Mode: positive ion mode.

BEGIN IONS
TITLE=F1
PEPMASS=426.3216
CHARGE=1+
355.263 100 C24H35O2+ (H9NO3 lost)
373.273 78 C24H37O3+ (2 H2O + NH3 lost)
426.320 22 precursor
356.266 22
374.275 13
391.285 12 C24H39O4+ (H2O + NH3 lost)
247.169 10
161.133 7 C12H17+
213.164 6 C16H21+
373.233 6
261.182 5
147.118 5 C11H15+
337.257 5
227.178 5
END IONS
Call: Neutral formula C24H40O5 ([M+NH4]+); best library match cholic acid, SMILES CC(CCC(=O)O)C1CCC2C3C(O)CC4CC(O)CCC4(C)C3CC(O)C12C. Retention time: 342 s.

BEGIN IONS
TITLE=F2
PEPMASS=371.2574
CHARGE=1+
371.257 100 precursor
353.247 67 C24H33O2+ (H2O lost)
95.086 24 C7H11+
335.237 20 C24H31O+ (2 H2O lost)
355.261 16
354.251 13
211.147 12
343.261 11
171.117 7 C13H15+
159.115 7
237.160 7
369.227 7
229.159 7 C16H21O+
147.120 6
END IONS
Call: The ion is C24H35O3+. Estimated probability 0.99. Retention time: 274 s.

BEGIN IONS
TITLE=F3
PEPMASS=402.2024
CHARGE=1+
140.072 100 C7H10NO2+
287.140 37 C16H19N2O3+
112.076 34 C6H10NO+
116.070 30 C5H10NO2+
259.146 20
86.097 18 C5H12N+
307.681 12
284.121 11
308.184 10
400.165 10
120.083 8
128.069 8
239.151 8
100.076 6 C5H10NO+
END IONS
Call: C21H28N3O5+; most likely C21H27N3O5 as [M+H]+. No structure assigned. Estimated probability 0.91. Retention time: 204 s.
Possible structures for C21H27N3O5 [M+H]+ (probability): CC(=O)N1CCCC1C(=O)NC(Cc1ccccc1)C(=O)N1CCCC1C(=O)O (in silico): 23%; not listed: 77%

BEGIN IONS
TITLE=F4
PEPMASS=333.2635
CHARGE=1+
279.232 100 C18H31O2+ (3 H2O lost)
297.242 66 C18H33O3+ (2 H2O lost)
141.127 24 C9H17O+
298.249 16
280.233 14
123.118 11 C9H15+
95.086 9 C7H11+
261.221 8 C18H29O+ (H8O4 lost)
81.072 8
317.210 5
315.251 5
135.118 5
121.101 4 C9H13+
209.153 4
END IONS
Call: C18H37O5+; most likely C18H36O5 as [M+H]+. No structure assigned. Estimated probability 0.97. Retention time: 304 s.

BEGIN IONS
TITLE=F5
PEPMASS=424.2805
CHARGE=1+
196.134 100 C11H18NO2+
309.217 58 C17H29N2O3+
168.138 35 C10H18NO+
424.282 30 precursor
371.257 19 C22H33N3O2+•
369.245 18
387.251 15 C22H33N3O3+•
116.072 13
225.162 11
405.261 10
197.133 9 C15H17+
143.090 8
351.233 8
389.277 8
END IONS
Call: C22H38N3O5+; most likely C22H37N3O5 as [M+H]+. No structure assigned. Estimated probability 0.94. Retention time: 292 s.

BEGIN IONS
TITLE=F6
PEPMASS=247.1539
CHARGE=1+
229.144 100 C12H21O4+ (H2O lost)
211.134 24 C12H19O3+ (2 H2O lost)
147.117 17 C11H15+
165.128 13 C11H17O+ (CH6O4 lost)
193.122 11 C12H17O2+ (3 H2O lost)
175.112 11 C12H15O+ (H8O4 lost)
230.149 10
194.127 4
123.116 3
157.101 3
129.071 3
119.086 3
121.102 3
81.072 2
END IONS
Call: C12H23O5+; most likely C12H22O5 as [M+H]+. No structure assigned. Estimated probability 0.99. Retention time: 208 s.
Possible structures for C12H22O5 [M+H]+ (probability): 3-hydroxydodecanedioic acid, O=C(O)CCCCCCCCC(O)CC(=O)O: 30%; 6-hydroxydodecanedioic acid, O=C(O)CCCCCC(O)CCCCC(=O)O: 5%; 5-hydroxydodecanedioic acid, O=C(O)CCCCCCC(O)CCCC(=O)O: 5%; 4-hydroxydodecanedioic acid, O=C(O)CCCCCCCC(O)CCC(=O)O (in silico): 5%; not listed: 55%

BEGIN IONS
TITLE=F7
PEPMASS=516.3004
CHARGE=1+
480.278 100 C26H42NO5S+ (2 H2O lost)
126.022 48 C2H8NO3S+
462.267 39 C26H40NO4S+ (3 H2O lost)
337.252 22 C24H33O+
481.280 22
498.289 19 C26H44NO6S+ (H2O lost)
463.274 9 C23H43O7S+ (C3H3N lost)
355.269 9 C21H39O2S+
173.131 7
161.136 7
356.268 7
159.118 6
147.117 6
241.161 6
END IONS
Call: Formula C26H45NO7S, ion [M+H]+. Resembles taurohyocholic acid (CC(CCC(=O)NCCS(=O)(=O)O)C1CCC2C3C(O)C(O)C4CC(O)CCC4(C)C3CCC12C) but not peak for peak; possibly an isomer. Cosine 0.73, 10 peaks. Retention time: 246 s.

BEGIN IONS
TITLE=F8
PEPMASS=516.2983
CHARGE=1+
480.279 100 C26H42NO5S+ (2 H2O lost)
126.023 34 C2H8NO3S+
462.266 29 C26H40NO4S+ (3 H2O lost)
481.278 26
498.288 23 C26H44NO6S+ (H2O lost)
337.251 12
355.262 10
463.271 8
482.282 7
159.118 5
173.132 4
338.253 4
208.064 4
319.245 4 C21H35S+
END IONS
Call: Formula C26H45NO7S, ion [M+H]+. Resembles taurohyocholic acid (CC(CCC(=O)NCCS(=O)(=O)O)C1CCC2C3C(O)C(O)C4CC(O)CCC4(C)C3CCC12C) but not peak for peak; possibly an isomer. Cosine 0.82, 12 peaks. Retention time: 246 s.

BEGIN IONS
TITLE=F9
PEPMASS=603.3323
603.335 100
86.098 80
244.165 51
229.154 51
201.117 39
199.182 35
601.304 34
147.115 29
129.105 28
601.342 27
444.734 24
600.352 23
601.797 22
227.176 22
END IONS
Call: Unknown. Retention time: 227 s.

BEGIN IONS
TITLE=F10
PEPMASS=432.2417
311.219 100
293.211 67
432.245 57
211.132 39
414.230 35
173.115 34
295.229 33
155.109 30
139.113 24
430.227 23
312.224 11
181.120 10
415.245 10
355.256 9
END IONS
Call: No annotation. Retention time: 294 s.

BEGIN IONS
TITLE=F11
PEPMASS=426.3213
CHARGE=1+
373.272 100 C24H37O3+ (2 H2O + NH3 lost)
355.262 42 C24H35O2+ (H9NO3 lost)
426.321 22 precursor
374.278 21
391.281 12
356.265 9
133.100 7
145.101 5 C11H13+
247.168 5
261.185 4
211.150 4
135.117 3 C10H15+
213.164 3 C16H21+
147.116 3 C11H15+
END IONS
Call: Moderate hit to cholic acid, CC(CCC(=O)O)C1CCC2C3C(O)CC4CC(O)CCC4(C)C3CC(O)C12C; C24H40O5 as [M+NH4]+. The formula is firmer than the structure. Retention time: 341 s.

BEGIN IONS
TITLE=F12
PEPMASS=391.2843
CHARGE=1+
355.263 100 C24H35O2+ (2 H2O lost)
373.274 96 C24H37O3+ (H2O lost)
391.284 78 precursor
356.267 24
374.277 21
337.255 18 C24H33O+ (3 H2O lost)
159.117 15 C12H15+
161.133 7 C12H17+
147.117 6 C11H15+
319.241 6 C24H31+ (H8O4 lost)
199.147 6
213.166 6
195.136 5
133.102 5 C10H13+
END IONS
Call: The ion is C24H39O4+. Estimated probability 1.00. Retention time: 322 s.

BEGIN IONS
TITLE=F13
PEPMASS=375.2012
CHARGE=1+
245.137 100 C12H21O5+
227.127 37 C12H19O4+
209.116 22
246.142 18
139.112 17 C9H15O+
121.103 16
163.112 16 C11H15O+
145.103 15
95.048 15
277.216 14
133.100 14 C10H13+
373.272 13
113.059 12 C6H9O2+
339.178 12
END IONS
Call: C18H31O8+; most likely C18H30O8 as [M+H]+. No structure assigned. Estimated probability 0.92. Retention time: 245 s.

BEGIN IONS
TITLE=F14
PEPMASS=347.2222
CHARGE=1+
329.211 100 C21H29O3+ (H2O lost)
347.221 41 precursor
253.195 31 C19H25+ (C2H6O4 lost)
254.201 25
330.214 23
271.205 16 C19H27O+ (C2H4O3 lost)
147.117 15 C11H15+
145.102 12 C11H13+
159.118 11 C12H15+
157.103 10
293.210 9
160.124 9
233.121 8
163.111 8 C11H15O+
END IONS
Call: The ion is C21H31O4+. Likely class: Steroids and steroid derivatives. Estimated probability 1.00. Retention time: 226 s.

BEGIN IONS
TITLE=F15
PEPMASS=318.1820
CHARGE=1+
159.092 100 C10H11N2+
301.154 82 C17H21N2O3+ (NH3 lost)
302.159 46
132.083 37
318.181 36 precursor
120.080 26 C8H10N+
147.114 17
130.062 16
160.095 15
84.081 14 C5H10N+
243.136 13 C14H17N3O+•
144.076 12 C5H10N3O2+
246.181 12
116.069 11
END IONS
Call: C17H24N3O3+; most likely C17H23N3O3 as [M+H]+. No structure assigned. Estimated probability 0.91. Retention time: 181 s.
Possible structures for C17H23N3O3 [M+H]+ (probability): tryptophylisoleucine, CCC(C)C(NC(=O)C(N)Cc1c[nH]c2ccccc12)C(=O)O: 30%; CC(C)CC(NC(=O)C(N)Cc1c[nH]c2ccccc12)C(=O)O: 24%; not listed: 46%

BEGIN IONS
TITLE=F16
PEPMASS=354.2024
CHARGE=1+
116.071 100 C5H10NO2+
211.144 69 C11H19N2O2+
126.055 53 C6H8NO2+
239.140 31 C12H19N2O3+
86.097 25 C5H12N+
110.071 23 C5H8N3+
98.061 21 C5H8NO+
354.197 21
171.076 19 C7H11N2O3+
350.874 14
84.046 12
175.119 11
271.178 10
288.199 9
END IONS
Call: C17H28N3O5+; most likely C17H27N3O5 as [M+H]+. No structure assigned. Estimated probability 0.91. Retention time: 177 s.
Possible structures for C17H27N3O5 [M+H]+ (probability): CCC(C)C(NC(=O)C1CCCN1C=O)C(=O)N1CCCC1C(=O)O (in silico): 12%; CC(C)CC(NC(=O)C1CCCN1C=O)C(=O)N1CCCC1C(=O)O (in silico): 6%; not listed: 82%

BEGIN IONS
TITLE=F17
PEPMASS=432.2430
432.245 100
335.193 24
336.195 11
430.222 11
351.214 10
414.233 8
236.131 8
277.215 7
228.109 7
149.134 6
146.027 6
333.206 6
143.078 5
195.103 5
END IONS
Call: Unassigned. Retention time: 264 s.

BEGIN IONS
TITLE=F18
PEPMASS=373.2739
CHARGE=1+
355.263 100 C24H35O2+ (H2O lost)
373.273 73 precursor
356.266 25
213.165 15 C16H21+
371.258 9
337.252 7 C24H33O+ (2 H2O lost)
231.175 7 C16H23O+
355.208 7
319.236 7
275.200 6 C18H27O2+ (C6H10O lost)
254.201 6
335.225 6
131.086 6 C10H11+
181.121 5
END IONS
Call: The ion is C24H37O3+. Likely class: Steroids and steroid derivatives. Estimated probability 1.00. Retention time: 270 s.

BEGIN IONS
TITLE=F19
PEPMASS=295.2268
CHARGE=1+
277.216 100 C18H29O2+ (H2O lost)
151.112 47 C10H15O+
295.225 27 precursor
99.082 26
163.112 25 C11H15O+
161.132 25
179.141 22
95.086 21 C7H11+
278.214 21
100.086 18
198.107 12
93.072 11
173.124 11
125.097 11 C8H13O+
END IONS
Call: The ion is C18H31O3+. Estimated probability 1.00. Retention time: 251 s.

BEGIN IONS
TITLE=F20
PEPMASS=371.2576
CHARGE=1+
371.258 100 precursor
353.248 28 C24H33O2+ (H2O lost)
355.265 12
354.254 9
335.238 8 C24H31O+ (2 H2O lost)
185.131 7
237.162 6
259.164 5
209.134 5 C16H17+
157.101 5 C12H13+
211.149 5
133.101 5 C10H13+
145.103 5
255.174 4 C18H23O+
END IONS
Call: The ion is C24H35O3+. Estimated probability 1.00. Retention time: 281 s.

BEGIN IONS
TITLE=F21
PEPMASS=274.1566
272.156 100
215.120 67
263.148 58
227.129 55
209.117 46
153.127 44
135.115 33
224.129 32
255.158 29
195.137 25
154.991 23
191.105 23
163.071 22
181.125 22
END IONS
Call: Not annotated. Retention time: 319 s.

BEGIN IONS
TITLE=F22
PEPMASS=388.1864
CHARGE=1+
116.071 100 C5H10NO2+
273.125 58 C15H17N2O3+
245.127 55
388.188 36 precursor
126.058 31
86.097 23 C5H12N+
98.061 19 C5H8NO+
372.207 8
386.228 8
120.083 7
171.098 7
386.150 6
304.170 6
386.184 6
END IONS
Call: C20H26N3O5+; most likely C20H25N3O5 as [M+H]+. No structure assigned. Estimated probability 0.94. Retention time: 198 s.
Possible structures for C20H25N3O5 [M+H]+ (probability): O=CN1CCCC1C(=O)NC(Cc1ccccc1)C(=O)N1CCCC1C(=O)O (in silico): 20%; not listed: 80%

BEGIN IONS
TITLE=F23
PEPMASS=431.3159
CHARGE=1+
413.306 100 C27H41O3+ (H2O lost)
415.325 53
395.296 37 C27H39O2+ (2 H2O lost)
431.314 34 precursor
414.311 27
159.114 13
157.104 11
396.306 10
217.197 10
416.322 9
121.103 9
397.307 9
215.184 8
173.138 8
END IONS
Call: The ion is C27H43O4+. Estimated probability 0.97. Retention time: 349 s.

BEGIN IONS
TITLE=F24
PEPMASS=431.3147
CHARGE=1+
413.305 100 C27H41O3+ (H2O lost)
414.305 23
135.116 11 C10H15+
395.294 11 C27H39O2+ (2 H2O lost)
215.171 10
379.251 9
254.200 9
151.148 9 C11H19+
185.133 8 C14H17+
177.165 8 C13H21+
359.226 8
161.133 8 C12H17+
301.223 8
353.210 8
END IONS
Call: The ion is C27H43O4+. Estimated probability 0.92. Retention time: 346 s.

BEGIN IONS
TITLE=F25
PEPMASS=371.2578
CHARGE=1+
371.258 100 precursor
353.247 32 C24H33O2+ (H2O lost)
335.236 8
245.152 5
197.130 5
253.195 5 C19H25+
259.171 5 C17H23O2+
354.249 4
159.117 4 C12H15+
133.103 4
211.144 4
157.103 4
301.214 4
237.162 3
END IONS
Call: The ion is C24H35O3+. Estimated probability 1.00. Retention time: 280 s.

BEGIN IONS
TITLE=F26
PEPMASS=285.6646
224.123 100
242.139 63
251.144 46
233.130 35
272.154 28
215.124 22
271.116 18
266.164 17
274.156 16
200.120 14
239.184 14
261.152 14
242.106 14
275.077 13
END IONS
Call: Unassigned. Retention time: 309 s.

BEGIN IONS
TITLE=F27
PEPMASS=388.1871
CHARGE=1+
116.071 100 C5H10NO2+
273.123 70 C15H17N2O3+
245.129 66 C14H17N2O2+
388.185 49 precursor
98.061 25 C5H8NO+
126.056 25 C6H8NO2+
304.171 23
303.171 21 C17H23N2O3+ (C3H3NO2 lost)
181.106 16
180.100 14
86.096 14 C5H12N+
246.134 12
275.136 11
274.127 10
END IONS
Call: C20H26N3O5+; most likely C20H25N3O5 as [M+H]+. No structure assigned. Estimated probability 0.96. Retention time: 197 s.
Possible structures for C20H25N3O5 [M+H]+ (probability): O=CN1CCCC1C(=O)NC(Cc1ccccc1)C(=O)N1CCCC1C(=O)O (in silico): 20%; not listed: 80%

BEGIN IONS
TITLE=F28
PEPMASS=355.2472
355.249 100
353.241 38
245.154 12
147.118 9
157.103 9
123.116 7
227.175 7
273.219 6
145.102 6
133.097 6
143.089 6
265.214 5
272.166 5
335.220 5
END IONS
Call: Unassigned. Retention time: 315 s.

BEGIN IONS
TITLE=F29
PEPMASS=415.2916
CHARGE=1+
231.170 100 C11H23N2O3+
284.196 90 C14H26N3O3+
185.128 67 C9H17N2O2+
415.291 57 precursor
157.135 25 C8H17N2O+
86.097 18 C5H12N+
232.173 17
285.200 10
120.080 9 C8H10N+
239.179 9 C18H23+
186.130 8
132.101 7
213.161 6 C11H21N2O2+
185.165 5 C10H21N2O+
END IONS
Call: C20H39N4O5+; most likely C20H38N4O5 as [M+H]+. No structure assigned. Likely class: Polypeptides. Estimated probability 0.97. Retention time: 191 s.

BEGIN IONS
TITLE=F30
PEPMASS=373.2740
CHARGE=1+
355.263 100 C24H35O2+ (H2O lost)
373.273 60 precursor
356.265 22
337.252 14 C24H33O+ (2 H2O lost)
199.147 13 C15H19+
353.246 12
147.121 12
157.102 12 C12H13+
371.248 11
185.134 10
131.082 10
145.102 9 C11H13+
119.084 9
213.169 8
END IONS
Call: The ion is C24H37O3+. Likely class: Steroids and steroid derivatives. Estimated probability 1.00. Retention time: 270 s.

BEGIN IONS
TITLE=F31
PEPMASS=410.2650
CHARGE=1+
196.133 100 C11H18NO2+
295.202 71 C16H27N2O3+
168.138 46 C10H18NO+
410.268 17 precursor
267.209 15
296.206 14
116.071 13 C5H10NO2+
197.131 10
372.259 9
354.250 6
293.205 5
294.217 5 C16H28N3O2+
175.150 4
239.165 4 C14H23O3+
END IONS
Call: C21H36N3O5+; most likely C21H35N3O5 as [M+H]+. No structure assigned. Likely class: Carboxylic acids and derivatives. Estimated probability 0.95. Retention time: 266 s.

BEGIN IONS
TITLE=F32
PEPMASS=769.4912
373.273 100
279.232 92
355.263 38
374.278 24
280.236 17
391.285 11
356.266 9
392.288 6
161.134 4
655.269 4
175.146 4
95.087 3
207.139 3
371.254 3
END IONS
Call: No annotation. Retention time: 340 s.

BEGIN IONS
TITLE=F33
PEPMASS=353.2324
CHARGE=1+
353.232 100 precursor
317.210 36 C20H29O3+ (2 H2O lost)
335.222 28 C20H31O4+ (H2O lost)
129.055 18 C6H9O3+
101.060 16 C5H9O2+
351.216 15
181.086 9 C10H13O3+
318.215 9
189.163 9
111.044 9 C6H7O2+
191.144 9 C13H19O+
299.199 7
336.225 5
93.070 5 C7H9+
END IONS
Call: The ion is C20H33O5+. Estimated probability 1.00. Retention time: 254 s.

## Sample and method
Organism: Mus musculus
Instrument: maXis
Study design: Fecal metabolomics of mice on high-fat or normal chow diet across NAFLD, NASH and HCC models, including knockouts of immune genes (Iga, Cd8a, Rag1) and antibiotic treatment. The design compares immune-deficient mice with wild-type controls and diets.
Treatment: high-fat diet
Genotype: wild type
Material: feces
Strain: C57Bl/6
Time: 11 months
Health: NASH, obesity, HCC
Antibiotics: none
Extract: ethanol-water (9:1)
Method: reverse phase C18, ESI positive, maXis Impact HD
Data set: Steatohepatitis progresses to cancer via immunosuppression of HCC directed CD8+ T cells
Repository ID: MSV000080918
